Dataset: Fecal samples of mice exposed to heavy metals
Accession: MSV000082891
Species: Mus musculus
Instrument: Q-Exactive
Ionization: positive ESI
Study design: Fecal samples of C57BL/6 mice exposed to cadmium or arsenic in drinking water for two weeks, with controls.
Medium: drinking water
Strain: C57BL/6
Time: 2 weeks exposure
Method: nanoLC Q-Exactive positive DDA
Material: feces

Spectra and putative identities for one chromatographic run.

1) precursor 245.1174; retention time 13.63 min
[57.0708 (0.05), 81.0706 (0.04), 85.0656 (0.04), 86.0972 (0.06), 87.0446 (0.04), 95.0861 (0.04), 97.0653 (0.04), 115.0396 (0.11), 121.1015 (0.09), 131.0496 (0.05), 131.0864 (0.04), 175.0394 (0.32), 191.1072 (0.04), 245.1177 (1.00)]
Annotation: Precursor ion composition C15H17O3+; no structure assigned.
Peak formulas, by exact mass: 245.1177: C15H17O3+ (precursor); 191.1072: C12H15O2+ loss of C3H2O; 175.0394: C10H7O3+ loss of C5H10; 131.0864: C10H11+ loss of C5H6O3; 131.0496: C9H7O+ loss of C6H10O2; 121.1015: C9H13+ loss of C6H4O3; 115.0396: C5H7O3+ loss of C10H10; 97.0653: C6H9O+ loss of C9H8O2; 95.0861: C7H11+ loss of C8H6O3; 87.0446: C4H7O2+ loss of C11H10O; 85.0656: C5H9O+ loss of C10H8O2; 81.0706: C6H9+ loss of C9H8O3; 57.0708: C4H9+ loss of C11H8O3

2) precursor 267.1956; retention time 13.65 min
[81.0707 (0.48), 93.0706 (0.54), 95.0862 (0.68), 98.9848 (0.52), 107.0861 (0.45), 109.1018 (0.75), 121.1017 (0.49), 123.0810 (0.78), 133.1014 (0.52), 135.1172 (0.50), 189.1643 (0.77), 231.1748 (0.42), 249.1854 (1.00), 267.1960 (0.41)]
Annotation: Ion formula C16H27O3+; adduct and structure open.
Peak formulas, by exact mass: 267.1960: C16H27O3+ (precursor); 249.1854: C16H25O2+ loss of H2O; 231.1748: C16H23O+ loss of 2 H2O; 189.1643: C14H21+ loss of C2H6O3; 135.1172: C10H15+ loss of C6H12O3; 133.1014: C10H13+ loss of C6H14O3; 123.0810: C8H11O+ loss of C8H16O2; 121.1017: C9H13+ loss of C7H14O3; 109.1018: C8H13+ loss of C8H14O3; 107.0861: C8H11+ loss of C8H16O3; 95.0862: C7H11+ loss of C9H16O3; 93.0706: C7H9+ loss of C9H18O3; 81.0707: C6H9+ loss of C10H18O3

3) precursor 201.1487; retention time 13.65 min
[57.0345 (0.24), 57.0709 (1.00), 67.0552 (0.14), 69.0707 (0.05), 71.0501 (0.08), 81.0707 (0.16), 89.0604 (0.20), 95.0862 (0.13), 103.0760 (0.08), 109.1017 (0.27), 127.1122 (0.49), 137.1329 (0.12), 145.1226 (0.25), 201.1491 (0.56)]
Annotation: Ion formula C11H21O3+; adduct and structure open.
Peak formulas, by exact mass: 201.1491: C11H21O3+ (precursor); 145.1226: C8H17O2+ loss of C3H4O; 137.1329: C10H17+ loss of CH2O2 + H2O; 127.1122: C8H15O+ loss of C3H6O2; 109.1017: C8H13+ loss of C3H8O3; 103.0760: C5H11O2+ loss of C6H10O; 95.0862: C7H11+ loss of C4H10O3; 81.0707: C6H9+ loss of C5H12O3; 71.0501: C4H7O+ loss of C7H14O2; 69.0707: C5H9+ loss of C6H12O3; 67.0552: C5H7+ loss of C6H14O3; 57.0709: C4H9+ loss of C7H12O3; 57.0345: C3H5O+ loss of C8H16O2

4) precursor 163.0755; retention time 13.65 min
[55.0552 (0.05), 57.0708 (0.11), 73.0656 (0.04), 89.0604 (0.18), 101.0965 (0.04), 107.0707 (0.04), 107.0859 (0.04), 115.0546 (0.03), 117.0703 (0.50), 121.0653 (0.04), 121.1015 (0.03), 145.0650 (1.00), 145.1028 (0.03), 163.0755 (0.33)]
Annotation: Likely formula C10H10O2 ([M+H]+, ion C10H11O2+).
Peak formulas, by exact mass: 163.0755: C10H11O2+ (precursor); 145.0650: C10H9O+ loss of H2O; 117.0703: C9H9+ loss of CH2O2; 107.0859: C8H11+ loss of C2O2; 55.0552: C4H7+ loss of C6H4O2

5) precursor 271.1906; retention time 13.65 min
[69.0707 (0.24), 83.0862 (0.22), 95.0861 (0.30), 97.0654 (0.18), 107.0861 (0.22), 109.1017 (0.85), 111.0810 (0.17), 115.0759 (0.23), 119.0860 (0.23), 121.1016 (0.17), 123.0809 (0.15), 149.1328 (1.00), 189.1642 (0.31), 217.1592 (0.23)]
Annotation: Likely formula C15H26O4 ([M+H]+, ion C15H27O4+).
Peak formulas, by exact mass: 217.1592: C15H21O+ loss of 3 H2O; 189.1642: C14H21+ loss of CH6O4; 149.1328: C11H17+ loss of C4H10O4; 123.0809: C8H11O+ loss of C7H16O3; 121.1016: C9H13+ loss of C6H14O4; 119.0860: C9H11+ loss of C6H16O4; 115.0759: C6H11O2+ loss of C9H16O2; 111.0810: C7H11O+ loss of C8H16O3; 109.1017: C8H13+ loss of C7H14O4; 107.0861: C8H11+ loss of C7H16O4; 97.0654: C6H9O+ loss of C9H18O3; 95.0861: C7H11+ loss of C8H16O4; 83.0862: C6H11+ loss of C9H16O4; 69.0707: C5H9+

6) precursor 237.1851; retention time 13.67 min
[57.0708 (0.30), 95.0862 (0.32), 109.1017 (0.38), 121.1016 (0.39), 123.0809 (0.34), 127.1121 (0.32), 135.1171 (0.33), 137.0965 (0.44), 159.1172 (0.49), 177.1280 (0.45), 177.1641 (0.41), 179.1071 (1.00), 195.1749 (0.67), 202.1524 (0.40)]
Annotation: Ion formula C15H25O2+; adduct and structure open.
Peak formulas, by exact mass: 195.1749: C13H23O+ loss of C2H2O; 179.1071: C11H15O2+ loss of C4H10; 177.1641: C13H21+ loss of C2H4O2; 177.1280: C12H17O+ loss of C3H8O; 159.1172: C12H15+ loss of C3H10O2; 137.0965: C9H13O+ loss of C6H12O; 135.1171: C10H15+ loss of C5H10O2; 127.1121: C8H15O+ loss of C7H10O; 123.0809: C8H11O+ loss of C7H14O; 121.1016: C9H13+ loss of C6H12O2; 109.1017: C8H13+ loss of C7H12O2; 95.0862: C7H11+ loss of C8H14O2; 57.0708: C4H9+ loss of C11H16O2

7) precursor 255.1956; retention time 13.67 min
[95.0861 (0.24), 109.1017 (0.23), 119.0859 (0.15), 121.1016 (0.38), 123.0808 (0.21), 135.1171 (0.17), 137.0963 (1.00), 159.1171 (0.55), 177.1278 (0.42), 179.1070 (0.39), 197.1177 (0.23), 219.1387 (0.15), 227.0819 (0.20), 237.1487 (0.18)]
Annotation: Ion formula C15H27O3+; adduct and structure open.
Peak formulas, by exact mass: 197.1177: C11H17O3+ loss of C4H10; 177.1278: C12H17O+ loss of C3H10O2; 159.1171: C12H15+ loss of C3H12O3; 137.0963: C9H13O+ loss of C6H14O2; 135.1171: C10H15+ loss of C5H12O3; 123.0808: C8H11O+ loss of C7H16O2; 121.1016: C9H13+ loss of C6H14O3; 119.0859: C9H11+ loss of C6H16O3; 109.1017: C8H13+ loss of C7H14O3; 95.0861: C7H11+ loss of C8H16O3

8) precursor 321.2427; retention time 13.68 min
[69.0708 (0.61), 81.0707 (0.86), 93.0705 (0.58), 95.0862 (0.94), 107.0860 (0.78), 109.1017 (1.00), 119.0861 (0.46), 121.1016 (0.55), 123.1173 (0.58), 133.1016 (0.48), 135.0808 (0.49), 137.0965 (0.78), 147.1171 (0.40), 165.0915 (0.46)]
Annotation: Ion formula C20H33O3+; adduct and structure open.
Peak formulas, by exact mass: 165.0915: C10H13O2+ loss of C10H20O; 147.1171: C11H15+ loss of C9H18O3; 137.0965: C9H13O+ loss of C11H20O2; 135.0808: C9H11O+ loss of C11H22O2; 133.1016: C10H13+ loss of C10H20O3; 123.1173: C9H15+ loss of C11H18O3; 121.1016: C9H13+; 119.0861: C9H11+; 109.1017: C8H13+; 107.0860: C8H11+; 95.0862: C7H11+; 93.0705: C7H9+; 81.0707: C6H9+; 69.0708: C5H9+

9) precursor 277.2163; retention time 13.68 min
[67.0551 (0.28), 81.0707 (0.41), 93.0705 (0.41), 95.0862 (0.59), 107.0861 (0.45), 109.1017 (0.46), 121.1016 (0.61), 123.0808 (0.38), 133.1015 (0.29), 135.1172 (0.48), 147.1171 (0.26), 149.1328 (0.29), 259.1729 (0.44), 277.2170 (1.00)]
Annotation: Ion formula C18H29O2+; adduct and structure open. Likely class: Fatty Acyls.
Peak formulas, by exact mass: 277.2170: C18H29O2+ (precursor); 149.1328: C11H17+ loss of C7H12O2; 147.1171: C11H15+ loss of C7H14O2; 135.1172: C10H15+ loss of C8H14O2; 133.1015: C10H13+ loss of C8H16O2; 123.0808: C8H11O+ loss of C10H18O; 121.1016: C9H13+ loss of C9H16O2; 109.1017: C8H13+ loss of C10H16O2; 107.0861: C8H11+ loss of C10H18O2; 95.0862: C7H11+ loss of C11H18O2; 93.0705: C7H9+ loss of C11H20O2; 81.0707: C6H9+ loss of C12H20O2; 67.0551: C5H7+

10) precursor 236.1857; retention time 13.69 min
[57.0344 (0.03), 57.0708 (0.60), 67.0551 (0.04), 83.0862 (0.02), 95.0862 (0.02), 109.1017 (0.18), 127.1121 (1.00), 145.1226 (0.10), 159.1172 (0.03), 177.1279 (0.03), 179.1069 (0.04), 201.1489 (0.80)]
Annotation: Ion formula C11H26NO4+; adduct and structure open.
Peak formulas, by exact mass: 201.1489: C11H21O3+ loss of H2O + NH3; 145.1226: C8H17O2+ loss of C3H9NO2; 127.1121: C8H15O+ loss of C3H11NO3; 109.1017: C8H13+ loss of C3H13NO4; 67.0551: C5H7+ loss of C6H19NO4; 57.0708: C4H9+ loss of C7H17NO4

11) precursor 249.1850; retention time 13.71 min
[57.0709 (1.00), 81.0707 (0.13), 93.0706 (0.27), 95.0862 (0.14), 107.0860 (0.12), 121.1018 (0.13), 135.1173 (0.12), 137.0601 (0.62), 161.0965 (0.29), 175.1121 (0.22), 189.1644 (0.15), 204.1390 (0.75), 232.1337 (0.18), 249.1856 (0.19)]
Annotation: Likely formula C16H24O2 ([M+H]+, ion C16H25O2+).
Peak formulas, by exact mass: 249.1856: C16H25O2+ (precursor); 189.1644: C14H21+ loss of C2H4O2; 175.1121: C12H15O+ loss of C4H10O; 161.0965: C11H13O+ loss of C5H12O; 137.0601: C8H9O2+ loss of C8H16; 135.1173: C10H15+ loss of C6H10O2; 121.1018: C9H13+ loss of C7H12O2; 107.0860: C8H11+ loss of C8H14O2; 95.0862: C7H11+ loss of C9H14O2; 93.0706: C7H9+ loss of C9H16O2; 81.0707: C6H9+ loss of C10H16O2; 57.0709: C4H9+ loss of C12H16O2

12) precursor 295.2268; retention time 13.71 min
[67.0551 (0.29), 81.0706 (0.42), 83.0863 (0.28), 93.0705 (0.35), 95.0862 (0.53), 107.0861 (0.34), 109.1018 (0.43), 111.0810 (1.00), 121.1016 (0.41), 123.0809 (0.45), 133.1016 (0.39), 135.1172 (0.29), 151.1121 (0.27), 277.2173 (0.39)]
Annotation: Ion formula C18H31O3+; adduct and structure open.
Peak formulas, by exact mass: 277.2173: C18H29O2+ loss of H2O; 151.1121: C10H15O+ loss of C8H16O2; 135.1172: C10H15+ loss of C8H16O3; 133.1016: C10H13+ loss of C8H18O3; 123.0809: C8H11O+ loss of C10H20O2; 121.1016: C9H13+ loss of C9H18O3; 111.0810: C7H11O+ loss of C11H20O2; 109.1018: C8H13+ loss of C10H18O3; 107.0861: C8H11+ loss of C10H20O3; 95.0862: C7H11+; 93.0705: C7H9+; 83.0863: C6H11+; 81.0706: C6H9+; 67.0551: C5H7+

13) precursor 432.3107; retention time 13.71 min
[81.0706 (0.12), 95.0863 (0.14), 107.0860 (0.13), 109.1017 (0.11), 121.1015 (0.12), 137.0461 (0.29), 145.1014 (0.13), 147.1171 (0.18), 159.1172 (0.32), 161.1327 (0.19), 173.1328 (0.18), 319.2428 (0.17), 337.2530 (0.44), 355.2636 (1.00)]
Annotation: Ion formula C26H42NO4+; adduct and structure open. Likely class: Steroids and steroid derivatives.
Peak formulas, by exact mass: 355.2636: C24H35O2+ loss of C2H7NO2; 337.2530: C24H33O+ loss of C2H9NO3; 319.2428: C24H31+ loss of C2H11NO4; 173.1328: C13H17+; 161.1327: C12H17+; 159.1172: C12H15+; 147.1171: C11H15+; 145.1014: C11H13+; 121.1015: C9H13+; 109.1017: C8H13+; 107.0860: C8H11+; 95.0863: C7H11+; 81.0706: C6H9+

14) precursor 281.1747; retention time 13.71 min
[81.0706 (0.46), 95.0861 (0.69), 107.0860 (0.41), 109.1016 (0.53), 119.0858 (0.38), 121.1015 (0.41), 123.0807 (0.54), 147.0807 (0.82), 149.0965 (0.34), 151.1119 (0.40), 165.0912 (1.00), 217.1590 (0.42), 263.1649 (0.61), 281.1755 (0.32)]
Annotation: Ion formula C16H25O4+; adduct and structure open.
Peak formulas, by exact mass: 281.1755: C16H25O4+ (precursor); 263.1649: C16H23O3+ loss of H2O; 217.1590: C15H21O+ loss of CH2O2 + H2O; 165.0912: C10H13O2+ loss of C6H12O2; 151.1119: C10H15O+ loss of C6H10O3; 149.0965: C10H13O+ loss of C6H12O3; 147.0807: C10H11O+ loss of C6H14O3; 123.0807: C8H11O+ loss of C8H14O3; 121.1015: C9H13+ loss of C7H12O4; 119.0858: C9H11+ loss of C7H14O4; 109.1016: C8H13+ loss of C8H12O4; 107.0860: C8H11+ loss of C8H14O4; 95.0861: C7H11+ loss of C9H14O4; 81.0706: C6H9+

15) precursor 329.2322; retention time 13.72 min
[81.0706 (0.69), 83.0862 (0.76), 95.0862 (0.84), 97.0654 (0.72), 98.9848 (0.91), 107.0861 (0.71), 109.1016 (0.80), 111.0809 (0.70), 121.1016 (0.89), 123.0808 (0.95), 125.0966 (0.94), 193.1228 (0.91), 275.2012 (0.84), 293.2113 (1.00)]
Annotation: Ion formula C18H33O5+; adduct and structure open.
Peak formulas, by exact mass: 293.2113: C18H29O3+ loss of 2 H2O; 275.2012: C18H27O2+ loss of 3 H2O; 125.0966: C8H13O+; 123.0808: C8H11O+; 121.1016: C9H13+; 111.0809: C7H11O+; 109.1016: C8H13+; 107.0861: C8H11+; 97.0654: C6H9O+; 95.0862: C7H11+; 83.0862: C6H11+; 81.0706: C6H9+

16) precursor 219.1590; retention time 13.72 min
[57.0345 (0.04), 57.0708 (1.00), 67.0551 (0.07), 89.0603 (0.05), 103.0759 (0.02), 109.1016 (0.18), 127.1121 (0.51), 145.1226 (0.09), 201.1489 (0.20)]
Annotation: [M+H]+ of MG 8:0, C11H22O4; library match, given at the level the spectrum supports. Compound class: monoacylglycerol.
Peak formulas, by exact mass: 201.1489: C11H21O3+ loss of H2O; 145.1226: C8H17O2+ loss of C3H6O2; 127.1121: C8H15O+ loss of C3H8O3; 109.1016: C8H13+ loss of C3H10O4; 103.0759: C5H11O2+ loss of C6H12O2; 89.0603: C4H9O2+ loss of C7H14O2; 67.0551: C5H7+ loss of C6H16O4; 57.0708: C4H9+ loss of C7H14O4; 57.0345: C3H5O+ loss of C8H18O3

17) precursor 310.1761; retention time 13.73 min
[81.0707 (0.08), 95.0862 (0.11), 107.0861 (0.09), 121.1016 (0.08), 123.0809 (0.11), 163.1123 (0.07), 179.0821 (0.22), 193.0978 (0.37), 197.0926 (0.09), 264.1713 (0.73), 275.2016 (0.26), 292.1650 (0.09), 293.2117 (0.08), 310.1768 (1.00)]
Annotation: Likely formula C15H23N3O4 ([M+H]+, ion C15H24N3O4+). Likely class: Carboxylic acids and derivatives.
Peak formulas, by exact mass: 310.1768: C15H24N3O4+ (precursor); 264.1713: C14H22N3O2+ loss of CH2O2; 197.0926: C9H13N2O3+ loss of C6H11NO; 193.0978: C10H13N2O2+ loss of C5H11NO2; 179.0821: C9H11N2O2+ loss of C6H13NO2; 163.1123: C11H15O+ loss of C4H9N3O3; 123.0809: C8H11O+ loss of C7H13N3O3; 121.1016: C9H13+ loss of C6H11N3O4; 107.0861: C8H11+; 95.0862: C7H11+; 81.0707: C6H9+

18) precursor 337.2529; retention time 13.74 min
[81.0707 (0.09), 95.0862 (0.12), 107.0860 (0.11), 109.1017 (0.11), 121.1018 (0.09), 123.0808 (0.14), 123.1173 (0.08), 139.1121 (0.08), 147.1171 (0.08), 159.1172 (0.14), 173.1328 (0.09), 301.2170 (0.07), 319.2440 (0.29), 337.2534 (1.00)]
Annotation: Tentative composition C24H33O+.
Peak formulas, by exact mass: 337.2534: C24H33O+ (precursor); 319.2440: C24H31+ loss of H2O; 173.1328: C13H17+ loss of C11H16O; 159.1172: C12H15+ loss of C12H18O; 147.1171: C11H15+ loss of C13H18O; 139.1121: C9H15O+ loss of C15H18; 123.1173: C9H15+; 123.0808: C8H11O+; 121.1018: C9H13+; 109.1017: C8H13+; 107.0860: C8H11+; 95.0862: C7H11+; 81.0707: C6H9+

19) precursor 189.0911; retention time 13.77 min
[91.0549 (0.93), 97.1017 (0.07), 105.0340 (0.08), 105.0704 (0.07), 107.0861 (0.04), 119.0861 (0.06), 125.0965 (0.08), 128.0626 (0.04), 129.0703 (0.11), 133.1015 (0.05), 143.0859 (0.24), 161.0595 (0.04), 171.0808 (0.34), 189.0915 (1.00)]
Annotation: Ion formula C12H13O2+; adduct and structure open.
Peak formulas, by exact mass: 189.0915: C12H13O2+ (precursor); 171.0808: C12H11O+ loss of H2O; 161.0595: C10H9O2+ loss of C2H4; 143.0859: C11H11+ loss of CH2O2; 133.1015: C10H13+ loss of C2O2; 129.0703: C10H9+ loss of C2H4O2; 119.0861: C9H11+ loss of C3H2O2; 107.0861: C8H11+ loss of C4H2O2; 105.0704: C8H9+ loss of C4H4O2; 105.0340: C7H5O+ loss of C5H8O; 91.0549: C7H7+ loss of C5H6O2

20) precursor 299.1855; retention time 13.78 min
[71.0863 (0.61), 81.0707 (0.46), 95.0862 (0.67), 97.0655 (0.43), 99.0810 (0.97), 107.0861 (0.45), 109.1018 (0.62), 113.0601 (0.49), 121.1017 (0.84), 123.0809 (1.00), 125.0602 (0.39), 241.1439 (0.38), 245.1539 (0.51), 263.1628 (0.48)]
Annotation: Ion formula C16H27O5+; adduct and structure open. This ion alone may not settle the call.
Peak formulas, by exact mass: 245.1539: C16H21O2+ loss of 3 H2O; 241.1439: C13H21O4+ loss of C3H6O; 125.0602: C7H9O2+ loss of C9H18O3; 123.0809: C8H11O+ loss of C8H16O4; 121.1017: C9H13+ loss of C7H14O5; 113.0601: C6H9O2+ loss of C10H18O3; 109.1018: C8H13+ loss of C8H14O5; 107.0861: C8H11+ loss of C8H16O5; 99.0810: C6H11O+; 97.0655: C6H9O+; 95.0862: C7H11+; 81.0707: C6H9+; 71.0863: C5H11+
